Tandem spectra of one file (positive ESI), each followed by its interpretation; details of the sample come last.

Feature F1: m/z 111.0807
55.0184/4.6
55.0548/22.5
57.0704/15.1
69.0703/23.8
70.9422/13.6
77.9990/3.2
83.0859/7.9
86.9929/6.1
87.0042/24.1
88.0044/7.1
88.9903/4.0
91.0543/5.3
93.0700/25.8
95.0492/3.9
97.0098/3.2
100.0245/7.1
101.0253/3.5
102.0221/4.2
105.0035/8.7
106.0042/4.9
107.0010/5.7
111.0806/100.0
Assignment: Composition C7H11O+; not identified further. Confidence 1.00. Elutes at 1.5 min.
Peak assignments: 55.0184 = C3H3O+; 55.0548 = C4H7+; 57.0704 = C4H9+; 69.0703 = C5H9+; 83.0859 = C6H11+; 93.0700 = C7H9+; 95.0492 = C6H7O+; 111.0806 = precursor

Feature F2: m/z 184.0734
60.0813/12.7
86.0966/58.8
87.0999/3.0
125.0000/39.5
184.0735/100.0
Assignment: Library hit: Phosphocholine; C5H15NO4P; [M]+; C[N+](C)(C)CCOP(=O)(O)O. Elutes at 0.3 min.
Peak assignments: 60.0813 = C3H10N+ protonated trimethylamine; 86.0966 = C5H12N+; 125.0000 = C2H6O4P+; 184.0735 = precursor

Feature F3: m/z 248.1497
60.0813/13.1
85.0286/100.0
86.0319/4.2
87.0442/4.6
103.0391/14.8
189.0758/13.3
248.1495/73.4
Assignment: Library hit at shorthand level: CAR 4:0;O | C11H21NO5 | [M+H]+. Elutes at 0.3 min.
Peak assignments: 60.0813 = C3H10N+; 85.0286 = C4H5O2+; 103.0391 = C4H7O3+; 189.0758 = C8H13O5+; 248.1495 = precursor

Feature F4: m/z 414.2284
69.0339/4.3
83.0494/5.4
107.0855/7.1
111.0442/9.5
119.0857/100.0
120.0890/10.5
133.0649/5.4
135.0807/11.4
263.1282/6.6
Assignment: Ion C24H32NO5+, likely [M+NH4]+ of C24H28O5; structure open. Confidence 0.95. Elutes at 5.5 min.
Peak assignments: 69.0339 = C4H5O+; 83.0494 = C5H7O+; 107.0855 = C8H11+; 111.0442 = C6H7O2+; 119.0857 = C9H11+; 133.0649 = C9H9O+; 135.0807 = C9H11O+; 263.1282 = C15H19O4+

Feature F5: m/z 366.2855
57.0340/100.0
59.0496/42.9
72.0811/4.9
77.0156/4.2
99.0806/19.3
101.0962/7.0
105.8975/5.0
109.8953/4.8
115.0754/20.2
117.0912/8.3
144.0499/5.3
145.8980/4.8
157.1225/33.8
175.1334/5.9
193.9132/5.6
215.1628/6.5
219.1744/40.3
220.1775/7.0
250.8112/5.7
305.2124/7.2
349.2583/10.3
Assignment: Ion C18H40NO6+, likely [M+NH4]+ of C18H36O6; structure open. Confidence 0.95. Elutes at 4.0 min.
Candidates for C18H36O6 [M+NH4]+, with the chance of each: C=CCOCC(C)OCC(C)OCC(C)OCC(C)OCC(C)O, p=0.38; C=CCOC(C)COC(C)COC(C)COC(C)COC(C)CO, p=0.17; CC1COC(C)COC(C)COC(C)COC(C)COC(C)CO1, p=0.16; not listed, p=0.29
Peak assignments: 57.0340 = C3H5O+; 59.0496 = C3H7O+; 99.0806 = C6H11O+; 101.0962 = C6H13O+; 115.0754 = C6H11O2+; 117.0912 = C6H13O2+; 157.1225 = C9H17O2+; 175.1334 = C9H19O3+; 219.1744 = C15H23O+; 349.2583 = C18H37O6+

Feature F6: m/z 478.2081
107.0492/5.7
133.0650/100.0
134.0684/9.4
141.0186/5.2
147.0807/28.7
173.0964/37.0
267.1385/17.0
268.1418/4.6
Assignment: Ion C24H32NO9+, likely [M+NH4]+ of C24H28O9; structure open. Confidence 0.96. Elutes at 3.1 min.
Peak assignments: 107.0492 = C7H7O+; 133.0650 = C9H9O+; 141.0186 = C6H5O4+; 147.0807 = C10H11O+; 173.0964 = C12H13O+; 267.1385 = C18H19O2+

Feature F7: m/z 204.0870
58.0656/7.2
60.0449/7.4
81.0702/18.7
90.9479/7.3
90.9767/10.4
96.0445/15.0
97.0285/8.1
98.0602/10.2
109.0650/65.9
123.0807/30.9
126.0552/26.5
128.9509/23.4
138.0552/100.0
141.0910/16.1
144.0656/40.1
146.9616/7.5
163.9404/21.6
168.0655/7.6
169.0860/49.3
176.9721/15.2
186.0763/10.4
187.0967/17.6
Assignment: Composition C8H14NO5+; not identified further. Confidence 1.00. Elutes at 2.3 min.
Candidates for C8H15NO6 [M+H-H2O]+, with the chance of each: N-acetylglucosamine, CC(=O)NC1C(O)OC(CO)C(O)C1O, p=0.30; N-Acetyl-D-Mannosamine, CC(=O)NC(C=O)C(O)C(O)C(O)CO, p=0.08; N-Acetyl-glucopyranosylamine, CC(=O)NC1OC(CO)C(O)C(O)C1O, p=0.04; not listed, p=0.58
Peak assignments: 58.0656 = C3H8N+; 60.0449 = C2H6NO+; 81.0702 = C6H9+; 96.0445 = C5H6NO+; 97.0285 = C5H5O2+; 98.0602 = C5H8NO+; 109.0650 = C7H9O+; 126.0552 = C6H8NO2+; 138.0552 = C7H8NO2+; 144.0656 = C6H10NO3+; 168.0655 = C8H10NO3+; 186.0763 = C8H12NO4+

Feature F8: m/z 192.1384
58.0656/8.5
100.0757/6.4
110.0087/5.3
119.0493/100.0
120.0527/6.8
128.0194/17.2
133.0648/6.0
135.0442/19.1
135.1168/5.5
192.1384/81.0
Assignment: Composition C12H18NO+; not identified further. Confidence 1.00. Elutes at 3.8 min.
Peak assignments: 58.0656 = C3H8N+; 100.0757 = C5H10NO+; 119.0493 = C8H7O+; 133.0648 = C9H9O+; 135.1168 = C10H15+; 192.1384 = precursor

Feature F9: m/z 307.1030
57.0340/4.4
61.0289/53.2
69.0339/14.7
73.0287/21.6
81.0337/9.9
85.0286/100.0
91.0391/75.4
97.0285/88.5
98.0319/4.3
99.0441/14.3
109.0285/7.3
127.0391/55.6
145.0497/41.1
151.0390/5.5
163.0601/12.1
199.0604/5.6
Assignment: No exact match. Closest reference: Melibiose, OCC1OC(OCC2OC(O)C(O)C(O)C2O)C(O)C(O)C1O ([M+H-H2O]+ 325.1129), shifted by -18.0106 (-H2O). That gives C12H19O9+. The link is tentative. Elutes at 0.3 min.
Peak assignments: 57.0340 = C3H5O+; 61.0289 = C2H5O2+; 69.0339 = C4H5O+; 73.0287 = C3H5O2+; 81.0337 = C5H5O+; 85.0286 = C4H5O2+; 91.0391 = C3H7O3+; 97.0285 = C5H5O2+; 99.0441 = C5H7O2+; 109.0285 = C6H5O2+; 127.0391 = C6H7O3+; 145.0497 = C6H9O4+; 163.0601 = C6H11O5+

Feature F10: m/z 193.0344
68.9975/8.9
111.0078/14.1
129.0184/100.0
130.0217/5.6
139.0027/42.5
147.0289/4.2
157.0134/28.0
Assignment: [M+H]+ of Citric acid (C6H8O7); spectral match. O=C(O)CC(O)(CC(=O)O)C(=O)O. Elutes at 0.4 min.
Peak assignments: 68.9975 = C3HO2+; 111.0078 = C5H3O3+; 129.0184 = C5H5O4+; 147.0289 = C5H7O5+; 157.0134 = C6H5O5+

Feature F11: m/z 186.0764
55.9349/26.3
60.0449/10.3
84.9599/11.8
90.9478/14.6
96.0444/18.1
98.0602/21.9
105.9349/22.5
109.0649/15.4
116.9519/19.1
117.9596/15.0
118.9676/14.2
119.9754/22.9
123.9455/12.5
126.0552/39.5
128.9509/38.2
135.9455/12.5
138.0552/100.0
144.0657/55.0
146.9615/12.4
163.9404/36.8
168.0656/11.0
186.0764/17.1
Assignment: Composition C8H12NO4+; not identified further. Confidence 0.99. Elutes at 0.5 min.
Peak assignments: 60.0449 = C2H6NO+; 96.0444 = C5H6NO+; 98.0602 = C5H8NO+; 109.0649 = C7H9O+; 126.0552 = C6H8NO2+; 138.0552 = C7H8NO2+; 144.0657 = C6H10NO3+; 168.0656 = C8H10NO3+; 186.0764 = precursor

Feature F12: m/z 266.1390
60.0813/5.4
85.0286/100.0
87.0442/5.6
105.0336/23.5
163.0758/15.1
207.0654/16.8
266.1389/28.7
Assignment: [M]+ of C14H20NO4. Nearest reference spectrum Benzoyl-carnitine, C[N+](C)(C)CC(CC(=O)O)OC(=O)c1ccccc1; the fit is partial, so an isomer is as likely. Elutes at 1.4 min.
Peak assignments: 60.0813 = C3H10N+; 85.0286 = C4H5O2+; 105.0336 = C7H5O+; 207.0654 = C11H11O4+; 266.1389 = precursor

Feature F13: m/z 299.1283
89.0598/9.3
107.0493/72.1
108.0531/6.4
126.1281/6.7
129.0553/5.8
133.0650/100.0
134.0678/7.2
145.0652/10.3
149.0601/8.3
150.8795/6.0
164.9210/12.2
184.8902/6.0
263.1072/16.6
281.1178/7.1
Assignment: Tentative: Enterolactone (C18H18O4, [M+H]+), O=C1OCC(Cc2cccc(O)c2)C1Cc1cccc(O)c1, or a close isomer. Elutes at 3.1 min.
Peak assignments: 107.0493 = C7H7O+; 133.0650 = C9H9O+; 145.0652 = C10H9O+; 149.0601 = C9H9O2+; 263.1072 = C18H15O2+; 281.1178 = C18H17O3+

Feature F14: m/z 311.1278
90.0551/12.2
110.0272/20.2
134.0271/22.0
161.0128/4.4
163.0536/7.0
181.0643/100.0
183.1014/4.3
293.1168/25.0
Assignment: Ion C11H23N2O6S+, likely [M+H]+ of C11H22N2O6S; structure open. Confidence 0.97. Elutes at 0.4 min.
Candidates for C11H22N2O6S [M+H]+, with the chance of each: CC(C)(CO)C(O)C(=O)NCCC(=O)NCCS(=O)O (in silico), p=0.20; not listed, p=0.80
Peak assignments: 90.0551 = C3H8NO2+; 110.0272 = C2H8NO2S+; 134.0271 = C4H8NO2S+; 163.0536 = C5H11N2O2S+; 181.0643 = C5H13N2O3S+; 183.1014 = C10H15O3+; 293.1168 = C11H21N2O5S+

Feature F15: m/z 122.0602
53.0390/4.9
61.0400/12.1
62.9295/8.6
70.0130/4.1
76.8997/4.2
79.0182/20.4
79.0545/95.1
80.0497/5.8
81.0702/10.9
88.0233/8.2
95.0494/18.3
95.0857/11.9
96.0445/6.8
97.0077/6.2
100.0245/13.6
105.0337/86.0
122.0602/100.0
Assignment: Composition C7H8NO+; not identified further. Confidence 1.00. Elutes at 1.1 min.
Peak assignments: 53.0390 = C4H5+; 79.0182 = C5H3O+; 79.0545 = C6H7+; 80.0497 = C5H6N+; 95.0494 = C6H7O+; 96.0445 = C5H6NO+; 105.0337 = C7H5O+; 122.0602 = precursor

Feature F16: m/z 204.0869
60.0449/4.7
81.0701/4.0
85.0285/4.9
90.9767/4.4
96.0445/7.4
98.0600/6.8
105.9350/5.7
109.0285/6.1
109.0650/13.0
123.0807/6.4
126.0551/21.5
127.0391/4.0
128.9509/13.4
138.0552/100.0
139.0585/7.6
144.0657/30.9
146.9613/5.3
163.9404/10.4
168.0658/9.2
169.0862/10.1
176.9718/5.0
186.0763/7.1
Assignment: Composition C8H14NO5+; not identified further. Confidence 1.00. Elutes at 1.6 min.
Candidates for C8H15NO6 [M+H-H2O]+, with the chance of each: N-acetylglucosamine, CC(=O)NC1C(O)OC(CO)C(O)C1O, p=0.26; N-Acetyl-D-Mannosamine, CC(=O)NC(C=O)C(O)C(O)C(O)CO, p=0.21; not listed, p=0.53
Peak assignments: 60.0449 = C2H6NO+; 81.0701 = C6H9+; 85.0285 = C4H5O2+; 96.0445 = C5H6NO+; 98.0600 = C5H8NO+; 109.0285 = C6H5O2+; 109.0650 = C7H9O+; 126.0551 = C6H8NO2+; 127.0391 = C6H7O3+; 138.0552 = C7H8NO2+; 144.0657 = C6H10NO3+; 168.0658 = C8H10NO3+; 186.0763 = C8H12NO4+

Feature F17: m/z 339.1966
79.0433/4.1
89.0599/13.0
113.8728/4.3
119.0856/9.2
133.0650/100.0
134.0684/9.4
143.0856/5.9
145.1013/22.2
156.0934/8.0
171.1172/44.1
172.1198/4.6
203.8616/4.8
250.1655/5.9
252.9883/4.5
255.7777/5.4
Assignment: Composition C22H27O3+; not identified further. Class: Benzene and substituted derivatives. Confidence 1.00. Elutes at 4.8 min.
Peak assignments: 119.0856 = C9H11+; 133.0650 = C9H9O+; 143.0856 = C11H11+; 145.1013 = C11H13+; 171.1172 = C13H15+

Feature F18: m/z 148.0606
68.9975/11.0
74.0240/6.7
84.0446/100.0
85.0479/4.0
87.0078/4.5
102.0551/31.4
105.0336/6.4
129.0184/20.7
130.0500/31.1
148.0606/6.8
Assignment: glutamic acid, C5H9NO4, [M+H]+, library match (level 2). SMILES NC(CCC(=O)O)C(=O)O. Elutes at 0.3 min.
Peak assignments: 84.0446 = C4H6NO+; 102.0551 = C4H8NO2+; 130.0500 = C5H8NO3+; 148.0606 = precursor

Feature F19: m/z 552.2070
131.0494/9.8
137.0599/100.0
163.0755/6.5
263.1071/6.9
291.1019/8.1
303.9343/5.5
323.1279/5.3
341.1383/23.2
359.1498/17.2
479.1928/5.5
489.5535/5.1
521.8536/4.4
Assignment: Ion C26H34NO12+, likely [M+NH4]+ of C26H30O12; structure open. Confidence 0.97. Elutes at 3.0 min.
Peak assignments: 131.0494 = C9H7O+; 137.0599 = C8H9O2+; 163.0755 = C10H11O2+; 263.1071 = C18H15O2+; 291.1019 = C19H15O3+; 323.1279 = C20H19O4+; 341.1383 = C20H21O5+; 359.1498 = C20H23O6+; 479.1928 = C24H31O10+

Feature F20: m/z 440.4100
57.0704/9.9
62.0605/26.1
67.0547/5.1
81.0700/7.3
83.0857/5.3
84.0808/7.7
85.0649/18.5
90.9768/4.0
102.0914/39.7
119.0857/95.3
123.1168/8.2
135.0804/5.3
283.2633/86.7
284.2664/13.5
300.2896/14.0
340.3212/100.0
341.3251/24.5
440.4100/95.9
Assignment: Ion C27H54NO3+, likely [M+H]+ of C27H53NO3; structure open. Confidence 0.86. Elutes at 5.5 min.
Peak assignments: 57.0704 = C4H9+; 62.0605 = C2H8NO+; 67.0547 = C5H7+; 81.0700 = C6H9+; 83.0857 = C6H11+; 84.0808 = C5H10N+; 85.0649 = C5H9O+; 102.0914 = C5H12NO+; 119.0857 = C9H11+; 123.1168 = C9H15+; 135.0804 = C9H11O+; 283.2633 = C18H35O2+; 300.2896 = C18H38NO2+; 340.3212 = C21H42NO2+; 440.4100 = precursor

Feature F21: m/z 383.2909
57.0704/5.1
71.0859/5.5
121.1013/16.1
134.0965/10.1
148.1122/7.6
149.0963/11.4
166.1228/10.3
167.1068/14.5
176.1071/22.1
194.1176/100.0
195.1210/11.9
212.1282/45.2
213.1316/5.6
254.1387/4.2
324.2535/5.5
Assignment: Level 3: related to the [M+NH4]+ ion of a known compound, CC(=O)OCCc1ccc(OCC(O)CNC(C)(C)C)cc1, with +C4H8 (+56.0626 Da). Ion C21H39N2O4+, neutral C21H35NO4. The link is tentative. Elutes at 6.2 min.
Peak assignments: 57.0704 = C4H9+; 121.1013 = C9H13+; 134.0965 = C9H12N+; 148.1122 = C10H14N+; 149.0963 = C10H13O+; 166.1228 = C10H16NO+; 167.1068 = C10H15O2+; 176.1071 = C11H14NO+; 194.1176 = C11H16NO2+; 212.1282 = C11H18NO3+; 324.2535 = C19H34NO3+

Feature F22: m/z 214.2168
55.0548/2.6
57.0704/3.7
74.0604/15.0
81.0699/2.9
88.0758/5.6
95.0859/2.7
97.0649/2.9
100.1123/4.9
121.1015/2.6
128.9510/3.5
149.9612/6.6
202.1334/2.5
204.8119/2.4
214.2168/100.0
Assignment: Composition C13H28NO+; not identified further. Confidence 0.93. Elutes at 5.3 min.
Candidates for C13H27NO [M+H]+, with the chance of each: Tridecanamide, CCCCCCCCCCCCC(N)=O, p=0.19; not listed, p=0.81
Peak assignments: 55.0548 = C4H7+; 57.0704 = C4H9+; 74.0604 = C3H8NO+; 81.0699 = C6H9+; 88.0758 = C4H10NO+; 95.0859 = C7H11+; 97.0649 = C6H9O+; 100.1123 = C6H14N+; 214.2168 = precursor

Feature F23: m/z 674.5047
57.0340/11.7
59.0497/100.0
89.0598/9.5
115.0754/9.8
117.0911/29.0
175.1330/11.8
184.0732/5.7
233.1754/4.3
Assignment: PPG (11), CC(O)COC(C)COC(C)COC(C)COC(C)COC(C)COC(C)COC(C)COC(C)COC(C)COC(C)CO; C33H68O12, [M+NH4]+. No standard was run. Confidence 0.92. Elutes at 4.6 min.
Candidates for C33H68O12 [M+NH4]+, with the chance of each: PPG (11), CC(O)COC(C)COC(C)COC(C)COC(C)COC(C)COC(C)COC(C)COC(C)COC(C)COC(C)CO, p=0.92; not listed, p=0.08
Peak assignments: 57.0340 = C3H5O+; 59.0497 = C3H7O+; 89.0598 = C4H9O2+ (*COC(C)CO); 115.0754 = C6H11O2+; 117.0911 = C6H13O2+; 175.1330 = C9H19O3+; 233.1754 = C12H25O4+

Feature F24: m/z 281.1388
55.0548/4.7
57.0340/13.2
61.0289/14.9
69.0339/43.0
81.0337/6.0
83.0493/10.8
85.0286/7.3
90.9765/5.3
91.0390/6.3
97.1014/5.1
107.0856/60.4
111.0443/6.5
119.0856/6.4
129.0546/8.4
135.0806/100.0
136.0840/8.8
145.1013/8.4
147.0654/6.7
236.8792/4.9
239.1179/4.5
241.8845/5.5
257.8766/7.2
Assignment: Composition C15H21O5+; not identified further. Confidence 1.00. Elutes at 4.6 min.
Candidates for C15H22O6 [M+H-H2O]+, with the chance of each: Cc1ccc(C2OC(CO)C(O)C(C(O)CO)O2)cc1C, p=0.27; Cc1ccc(C2OCC(O)C(C(O)C(O)CO)O2)cc1C, p=0.09; Cc1ccc(C2OCC(O)C(C(O)C(O)CO)O2)c(C)c1, p=0.07; not listed, p=0.57
Peak assignments: 55.0548 = C4H7+; 57.0340 = C3H5O+; 61.0289 = C2H5O2+; 69.0339 = C4H5O+; 81.0337 = C5H5O+; 83.0493 = C5H7O+; 85.0286 = C4H5O2+; 91.0390 = C3H7O3+; 97.1014 = C7H13+; 107.0856 = C8H11+; 111.0443 = C6H7O2+; 119.0856 = C9H11+; 129.0546 = C6H9O3+; 135.0806 = C9H11O+; 145.1013 = C11H13+; 147.0654 = C6H11O4+

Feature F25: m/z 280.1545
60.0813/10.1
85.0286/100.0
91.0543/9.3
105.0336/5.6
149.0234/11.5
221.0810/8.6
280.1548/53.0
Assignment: Composition C15H22NO4+; not identified further. Confidence 1.00. Elutes at 1.4 min.
Candidates for C15H21NO4 [M+H]+, with the chance of each: Phenylacetyl-carnitine, C[N+](C)(C)CC(CC(=O)[O-])OC(=O)Cc1ccccc1, p=0.30; not listed, p=0.70
Peak assignments: 60.0813 = C3H10N+; 85.0286 = C4H5O2+; 91.0543 = C7H7+; 105.0336 = C7H5O+; 149.0234 = C8H5O3+; 221.0810 = C12H13O4+; 280.1548 = precursor

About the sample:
Sample origin: Mus musculus
Instrument: Q Exactive
Study design: Pregnant mouse dams were given ampicillin or PBS either before delivery (antepartum) or after birth (postpartum). Fecal and serum samples from dams and infants were profiled by untargeted LC-MS/MS over time to see how maternal antibiotics change the metabolome.
Run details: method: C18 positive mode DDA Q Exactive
Study: Maternal Infant Mouse Antibiotics
